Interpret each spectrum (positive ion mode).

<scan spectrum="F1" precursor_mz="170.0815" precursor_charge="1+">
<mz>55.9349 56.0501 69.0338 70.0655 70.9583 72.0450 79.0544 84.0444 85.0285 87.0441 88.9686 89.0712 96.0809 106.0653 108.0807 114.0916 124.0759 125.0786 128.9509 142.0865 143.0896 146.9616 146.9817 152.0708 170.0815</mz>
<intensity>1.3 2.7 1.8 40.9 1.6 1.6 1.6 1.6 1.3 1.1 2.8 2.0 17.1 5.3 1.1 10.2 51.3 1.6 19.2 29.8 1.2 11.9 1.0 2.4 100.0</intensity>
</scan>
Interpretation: Tentative composition C8H12NO3+. Observed at 35 s.
Annotated peaks: 56.0501: C3H6N+ | 70.0655: C4H8N+ | 96.0809: C6H10N+ loss of C2H2O3 | 106.0653: C7H8N+ loss of CH2O2 + H2O | 114.0916: C6H12NO+ loss of C2O2 | 124.0759: C7H10NO+ loss of CH2O2 | 142.0865: C7H12NO2+ loss of CO | 152.0708: C8H10NO2+ loss of H2O | 170.0815: precursor

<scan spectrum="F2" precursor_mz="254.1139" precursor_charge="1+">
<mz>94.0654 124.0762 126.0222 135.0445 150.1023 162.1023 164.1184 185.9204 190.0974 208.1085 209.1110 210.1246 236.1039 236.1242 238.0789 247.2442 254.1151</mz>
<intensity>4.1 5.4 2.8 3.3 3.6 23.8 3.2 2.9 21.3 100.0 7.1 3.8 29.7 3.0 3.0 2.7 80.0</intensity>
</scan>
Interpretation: The ion is C11H16N3O4+. Class: Carboxylic acids and derivatives. Observed at 35 s.
Annotated peaks: 94.0654: C6H8N+ | 124.0762: C7H10NO+ | 162.1023: C9H12N3+ loss of C2H4O4 | 190.0974: C10H12N3O+ loss of CH2O2 + H2O | 208.1085: C10H14N3O2+ loss of CH2O2 | 236.1039: C11H14N3O3+ loss of H2O | 254.1151: precursor

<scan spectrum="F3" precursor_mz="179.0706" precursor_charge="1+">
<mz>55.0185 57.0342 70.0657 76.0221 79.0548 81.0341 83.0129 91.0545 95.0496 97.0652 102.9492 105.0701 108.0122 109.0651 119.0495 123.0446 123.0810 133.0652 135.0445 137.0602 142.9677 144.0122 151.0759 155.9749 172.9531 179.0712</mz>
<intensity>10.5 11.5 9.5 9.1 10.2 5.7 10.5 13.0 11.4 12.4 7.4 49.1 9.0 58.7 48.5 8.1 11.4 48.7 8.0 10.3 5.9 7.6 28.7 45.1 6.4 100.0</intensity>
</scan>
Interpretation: The ion is best explained as C10H11O3+. Observed at 37 s.
Annotated peaks: 55.0185: C3H3O+ | 57.0342: C3H5O+ | 79.0548: C6H7+ | 81.0341: C5H5O+ loss of C5H6O2 | 83.0129: C4H3O2+ loss of C6H8O | 91.0545: C7H7+ loss of C3H4O3 | 95.0496: C6H7O+ loss of C4H4O2 | 97.0652: C6H9O+ loss of C4H2O2 | 105.0701: C8H9+ loss of C2H2O3 | 109.0651: C7H9O+ loss of C3H2O2 | 119.0495: C8H7O+ loss of C2H4O2 | 123.0446: C7H7O2+ loss of C3H4O | 123.0810: C8H11O+ loss of C2O2 | 133.0652: C9H9O+ loss of CH2O2 | 135.0445: C8H7O2+ loss of C2H4O | 137.0602: C8H9O2+ loss of C2H2O | 151.0759: C9H11O2+ loss of CO | 179.0712: precursor

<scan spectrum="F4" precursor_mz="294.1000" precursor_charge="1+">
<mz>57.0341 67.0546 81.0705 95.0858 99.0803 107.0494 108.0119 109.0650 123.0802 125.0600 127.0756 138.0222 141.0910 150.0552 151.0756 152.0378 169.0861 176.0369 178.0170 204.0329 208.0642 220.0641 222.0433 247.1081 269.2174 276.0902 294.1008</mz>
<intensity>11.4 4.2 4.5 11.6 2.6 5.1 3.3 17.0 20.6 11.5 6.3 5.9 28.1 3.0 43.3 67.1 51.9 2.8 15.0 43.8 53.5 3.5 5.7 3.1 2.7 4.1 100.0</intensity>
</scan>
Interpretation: The ion is C11H20NO6S+. Observed at 38 s.
Annotated peaks: 57.0341: C3H5O+ | 67.0546: C5H7+ | 81.0705: C6H9+ | 95.0858: C7H11+ | 107.0494: C7H7O+ | 108.0119: C2H6NO2S+ | 109.0650: C7H9O+ | 123.0802: C8H11O+ | 125.0600: C7H9O2+ | 127.0756: C7H11O2+ | 138.0222: C3H8NO3S+ | 141.0910: C8H13O2+ | 150.0552: C8H8NO2+ | 151.0756: C9H11O2+ | 152.0378: C4H10NO3S+ | 169.0861: C9H13O3+ | 176.0369: C6H10NO3S+ | 178.0170: C5H8NO4S+ | 204.0329: C7H10NO4S+ loss of C4H10O2 | 208.0642: C7H14NO4S+ loss of C4H6O2 | 220.0641: C8H14NO4S+ loss of C3H6O2 | 222.0433: C7H12NO5S+ loss of C4H8O | 276.0902: C11H18NO5S+ loss of H2O | 294.1008: precursor

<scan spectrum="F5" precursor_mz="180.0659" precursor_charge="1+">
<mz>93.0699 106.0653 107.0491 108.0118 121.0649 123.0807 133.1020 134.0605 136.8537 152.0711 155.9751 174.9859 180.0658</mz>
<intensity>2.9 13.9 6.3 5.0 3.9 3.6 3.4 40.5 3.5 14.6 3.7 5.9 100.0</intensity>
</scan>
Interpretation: Ion C9H10NO3+, likely [M+H]+ of C9H9NO3; structure open. Observed at 49 s.
Annotated peaks: 93.0699: C7H9+ loss of C2HNO3 | 106.0653: C7H8N+ loss of C2H2O3 | 107.0491: C7H7O+ loss of C2H3NO2 | 121.0649: C8H9O+ loss of CHNO2 | 134.0605: C8H8NO+ loss of CH2O2 | 152.0711: C8H10NO2+ loss of CO | 180.0658: precursor

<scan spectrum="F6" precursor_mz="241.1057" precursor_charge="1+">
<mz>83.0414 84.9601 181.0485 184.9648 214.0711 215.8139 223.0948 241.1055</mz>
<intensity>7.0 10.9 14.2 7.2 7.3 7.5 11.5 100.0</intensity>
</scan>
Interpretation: No annotation. Observed at 60 s.

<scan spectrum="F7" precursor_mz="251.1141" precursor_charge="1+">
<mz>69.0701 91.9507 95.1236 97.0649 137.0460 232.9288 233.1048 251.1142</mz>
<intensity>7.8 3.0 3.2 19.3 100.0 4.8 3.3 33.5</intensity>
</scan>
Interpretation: Ion C11H15N4O3+, likely [M+H]+ of C11H14N4O3; structure open. Observed at 73 s.
Ranked candidates for C11H14N4O3 [M+H]+: 0.18 O=C(O)CCCCCn1cnc2c(=O)[nH]cnc21 (in silico) | 0.06 Aristeromycin M, CC1CC(n2cnc3c(=O)[nH]cnc32)C(O)C1O | 0.76 other
Annotated peaks: 69.0701: C5H9+ | 97.0649: C6H9O+ | 137.0460: C5H5N4O+ | 251.1142: precursor

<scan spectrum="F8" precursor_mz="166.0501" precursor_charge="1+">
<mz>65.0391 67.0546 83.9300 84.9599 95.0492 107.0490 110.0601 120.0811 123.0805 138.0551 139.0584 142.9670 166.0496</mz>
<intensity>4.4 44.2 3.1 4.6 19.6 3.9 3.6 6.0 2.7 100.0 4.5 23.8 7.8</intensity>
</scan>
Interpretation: The ion is C8H8NO3+. Observed at 74 s.
Annotated peaks: 65.0391: C5H5+ | 67.0546: C5H7+ loss of C3HNO3 | 95.0492: C6H7O+ loss of C2HNO2 | 138.0551: C7H8NO2+ loss of CO | 166.0496: precursor

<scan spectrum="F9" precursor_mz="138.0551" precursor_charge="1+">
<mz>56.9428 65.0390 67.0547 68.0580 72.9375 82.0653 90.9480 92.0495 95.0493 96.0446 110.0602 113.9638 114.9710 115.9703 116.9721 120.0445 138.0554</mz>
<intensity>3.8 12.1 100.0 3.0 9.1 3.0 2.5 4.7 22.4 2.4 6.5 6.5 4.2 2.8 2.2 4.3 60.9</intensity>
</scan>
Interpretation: The ion is C7H8NO2+. Observed at 75 s.
Annotated peaks: 65.0390: C5H5+ loss of C2H3NO2 | 67.0547: C5H7+ loss of C2HNO2 | 92.0495: C6H6N+ loss of CH2O2 | 95.0493: C6H7O+ loss of HNCO | 110.0602: C6H8NO+ loss of CO | 120.0445: C7H6NO+ loss of H2O | 138.0554: precursor

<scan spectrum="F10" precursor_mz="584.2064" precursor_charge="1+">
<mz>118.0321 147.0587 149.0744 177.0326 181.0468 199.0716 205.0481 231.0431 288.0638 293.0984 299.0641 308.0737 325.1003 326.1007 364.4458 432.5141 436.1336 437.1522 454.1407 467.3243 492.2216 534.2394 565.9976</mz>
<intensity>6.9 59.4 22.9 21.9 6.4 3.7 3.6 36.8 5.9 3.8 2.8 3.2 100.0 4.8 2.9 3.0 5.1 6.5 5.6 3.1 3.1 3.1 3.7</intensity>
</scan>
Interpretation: Ion C21H38N5O10S2+, likely [M+H]+ of C21H37N5O10S2; structure open. Class: Carboxylic acids and derivatives. Observed at 77 s.
Ranked candidates for C21H37N5O10S2 [M+H]+: 0.20 CC(C)(CO)C(O)C(=O)NCCC(=O)NCCSSCC(NC(=O)CCC(N)C(=O)O)C(=O)NCC(=O)O (in silico) | 0.80 other
Annotated peaks: 118.0321: C4H8NOS+ | 147.0587: C5H11N2OS+ | 149.0744: C5H13N2OS+ | 177.0326: C5H9N2O3S+ | 181.0468: C5H13N2OS2+ | 231.0431: C8H11N2O4S+ | 288.0638: C14H14N3S2+ | 436.1336: C15H26N5O6S2+ | 454.1407: C18H24N5O7S+

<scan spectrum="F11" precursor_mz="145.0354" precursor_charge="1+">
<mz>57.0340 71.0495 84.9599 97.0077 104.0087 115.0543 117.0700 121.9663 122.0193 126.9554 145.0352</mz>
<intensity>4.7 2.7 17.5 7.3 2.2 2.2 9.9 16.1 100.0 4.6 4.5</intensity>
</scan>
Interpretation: Not annotated. Observed at 80 s.

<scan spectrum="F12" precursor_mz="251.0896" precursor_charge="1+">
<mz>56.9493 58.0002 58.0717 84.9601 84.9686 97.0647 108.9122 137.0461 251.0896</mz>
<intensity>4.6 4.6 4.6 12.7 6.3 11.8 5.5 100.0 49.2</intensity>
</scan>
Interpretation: Unassigned. Observed at 80 s.

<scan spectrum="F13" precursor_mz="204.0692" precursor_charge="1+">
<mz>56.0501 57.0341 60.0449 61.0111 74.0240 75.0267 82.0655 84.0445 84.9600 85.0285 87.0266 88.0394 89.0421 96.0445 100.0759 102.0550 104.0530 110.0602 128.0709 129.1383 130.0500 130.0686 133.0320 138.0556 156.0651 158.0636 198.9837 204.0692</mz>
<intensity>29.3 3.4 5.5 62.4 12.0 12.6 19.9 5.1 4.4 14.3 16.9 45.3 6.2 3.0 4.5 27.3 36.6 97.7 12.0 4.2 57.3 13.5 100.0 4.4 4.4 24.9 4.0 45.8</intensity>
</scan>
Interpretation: Tentative composition C8H14NO3S+. Class: Carboxylic acids and derivatives. Observed at 82 s.
Annotated peaks: 56.0501: C3H6N+ | 60.0449: C2H6NO+ | 61.0111: C2H5S+ | 74.0240: C2H4NO2+ | 75.0267: C3H7S+ | 82.0655: C5H8N+ | 84.0445: C4H6NO+ | 85.0285: C4H5O2+ | 87.0266: C4H7S+ | 88.0394: C3H6NO2+ | 100.0759: C5H10NO+ | 102.0550: C4H8NO2+ | 104.0530: C4H10NS+ | 110.0602: C6H8NO+ loss of C2H6O2S | 128.0709: C6H10NO2+ loss of C2H4OS | 130.0500: C5H8NO3+ loss of C3H6S | 130.0686: C6H12NS+ loss of C2H2O3 | 133.0320: C5H9O2S+ loss of C3H5NO | 138.0556: C7H8NO2+ loss of CH6OS | 156.0651: C7H10NO3+ loss of CH4S | 158.0636: C7H12NOS+ loss of CH2O2 | 204.0692: precursor

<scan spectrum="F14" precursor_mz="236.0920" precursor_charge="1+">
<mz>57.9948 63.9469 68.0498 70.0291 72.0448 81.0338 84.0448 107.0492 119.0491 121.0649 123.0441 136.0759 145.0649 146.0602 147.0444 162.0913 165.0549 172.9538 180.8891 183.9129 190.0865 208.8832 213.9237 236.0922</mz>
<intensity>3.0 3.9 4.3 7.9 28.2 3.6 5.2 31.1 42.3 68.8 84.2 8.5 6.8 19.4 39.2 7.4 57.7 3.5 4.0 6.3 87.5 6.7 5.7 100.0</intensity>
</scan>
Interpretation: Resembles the [M+H]+ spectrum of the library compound (O=C(O)C(Cc1ccc(O)cc1)NCCCO, m/z 240.1230); the precursor differs by -H4. So [M+H]+ of C12H13NO4. Probably four fewer hydrogens (two more double bonds or rings); the site is not known. The scaffold is a hypothesis. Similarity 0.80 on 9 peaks. Observed at 88 s.
Annotated peaks: 72.0448: C3H6NO+ | 107.0492: C7H7O+ | 119.0491: C8H7O+ | 121.0649: C8H9O+ | 123.0441: C7H7O2+ | 136.0759: C8H10NO+ | 146.0602: C9H8NO+ loss of C3H6O3 | 147.0444: C9H7O2+ loss of C3H7NO2 | 165.0549: C9H9O3+ loss of C3H5NO | 190.0865: C11H12NO2+ loss of CH2O2 | 236.0922: precursor

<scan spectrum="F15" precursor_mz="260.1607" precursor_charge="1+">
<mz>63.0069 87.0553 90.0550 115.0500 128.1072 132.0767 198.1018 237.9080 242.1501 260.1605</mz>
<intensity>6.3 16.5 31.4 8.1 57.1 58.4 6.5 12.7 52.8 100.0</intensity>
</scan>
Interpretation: The ion is C11H22N3O4+. Class: Carboxylic acids and derivatives. Observed at 96 s.
Annotated peaks: 63.0069: CH3O3+ | 87.0553: C3H7N2O+ | 90.0550: C3H8NO2+ | 115.0500: C4H7N2O2+ | 128.1072: C7H14NO+ | 132.0767: C4H10N3O2+ | 242.1501: C11H20N3O3+ loss of H2O | 260.1605: precursor

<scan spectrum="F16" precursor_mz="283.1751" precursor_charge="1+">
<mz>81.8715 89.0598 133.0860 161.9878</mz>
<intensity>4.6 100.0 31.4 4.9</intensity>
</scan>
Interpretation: C12H26O7, seen as [M+H]+; assigned to Hexaethylene glycol, OCCOCCOCCOCCOCCOCCO. Class: Organooxygen compounds. Observed at 106 s.
Ranked candidates for C12H26O7 [M+H]+: 0.90 Hexaethylene glycol, OCCOCCOCCOCCOCCOCCO | 0.10 other
Annotated peaks: 89.0598: C4H9O2+ | 133.0860: C6H13O3+

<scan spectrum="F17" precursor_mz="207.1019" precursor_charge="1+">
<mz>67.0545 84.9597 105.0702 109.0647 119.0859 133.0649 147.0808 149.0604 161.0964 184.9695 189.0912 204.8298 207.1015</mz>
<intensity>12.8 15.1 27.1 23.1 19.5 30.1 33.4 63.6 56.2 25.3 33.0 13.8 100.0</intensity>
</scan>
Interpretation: The ion is C12H15O3+. Observed at 117 s.
Ranked candidates for C12H14O3 [M+H]+: 0.13 CC1=CC(=O)C(C=CC(C)(C)O)=CC1=O | 0.05 Acremine D, Cc1cc2oc(C(C)(C)O)cc2cc1O | 0.04 9-butylidene-8,10-dioxatricyclo[4.3.1.01,6]dec-4-en-7-one, CCCC=C1OC(=O)C23C=CCCC12O3 | 0.78 other
Annotated peaks: 67.0545: C5H7+ | 105.0702: C8H9+ | 109.0647: C7H9O+ loss of C5H6O2 | 119.0859: C9H11+ loss of C3H4O3 | 133.0649: C9H9O+ loss of C3H6O2 | 147.0808: C10H11O+ loss of C2H4O2 | 149.0604: C9H9O2+ loss of C3H6O | 161.0964: C11H13O+ loss of CH2O2 | 189.0912: C12H13O2+ loss of H2O | 207.1015: precursor

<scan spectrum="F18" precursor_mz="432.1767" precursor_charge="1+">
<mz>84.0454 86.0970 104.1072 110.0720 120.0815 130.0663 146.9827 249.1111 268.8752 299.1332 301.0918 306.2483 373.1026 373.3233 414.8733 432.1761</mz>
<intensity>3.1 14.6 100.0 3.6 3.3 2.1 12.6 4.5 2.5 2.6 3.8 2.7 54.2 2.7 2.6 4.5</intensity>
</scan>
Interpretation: The ion is C21H26N3O7+. This ion alone may not settle the call. Observed at 126 s.
Annotated peaks: 86.0970: C5H12N+ | 104.1072: C5H14NO+ | 373.1026: C18H17N2O7+ loss of C3H9N | 432.1761: precursor

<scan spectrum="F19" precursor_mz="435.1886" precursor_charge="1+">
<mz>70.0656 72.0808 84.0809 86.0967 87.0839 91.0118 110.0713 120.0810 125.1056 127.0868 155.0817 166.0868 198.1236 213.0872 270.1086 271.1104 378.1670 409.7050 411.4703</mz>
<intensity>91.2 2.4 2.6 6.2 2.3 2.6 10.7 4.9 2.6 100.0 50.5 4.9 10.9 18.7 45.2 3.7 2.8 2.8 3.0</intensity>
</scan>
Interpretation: Ion C20H27N4O7+, likely [M+H]+ of C20H26N4O7; structure open. Class: Polypeptides. Observed at 136 s.
Ranked candidates for C20H26N4O7 [M+H]+: 0.23 NCC(=O)N1CCCC1C(=O)NC(CC(=O)O)C(=O)NC(Cc1ccccc1)C(=O)O (in silico) | 0.77 other
Annotated peaks: 70.0656: C4H8N+ | 86.0967: C5H12N+ | 110.0713: C5H8N3+ | 120.0810: C8H10N+ | 127.0868: C6H11N2O+ | 155.0817: C7H11N2O2+ | 166.0868: C9H12NO2+ | 198.1236: C9H16N3O2+ | 213.0872: C9H13N2O4+ | 270.1086: C11H16N3O5+

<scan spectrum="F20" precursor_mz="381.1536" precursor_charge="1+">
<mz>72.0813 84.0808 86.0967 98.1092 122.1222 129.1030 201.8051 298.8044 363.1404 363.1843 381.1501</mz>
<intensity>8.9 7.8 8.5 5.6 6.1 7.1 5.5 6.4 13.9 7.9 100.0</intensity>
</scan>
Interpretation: Not annotated. Observed at 143 s.

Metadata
Organism or sample type: Mus musculus
Instrument: Q Exactive
Preparation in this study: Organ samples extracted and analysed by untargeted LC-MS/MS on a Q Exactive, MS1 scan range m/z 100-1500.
Sample metadata: material: heart; sex: female
Data set: ABX 3D Mouse Plates 22-28
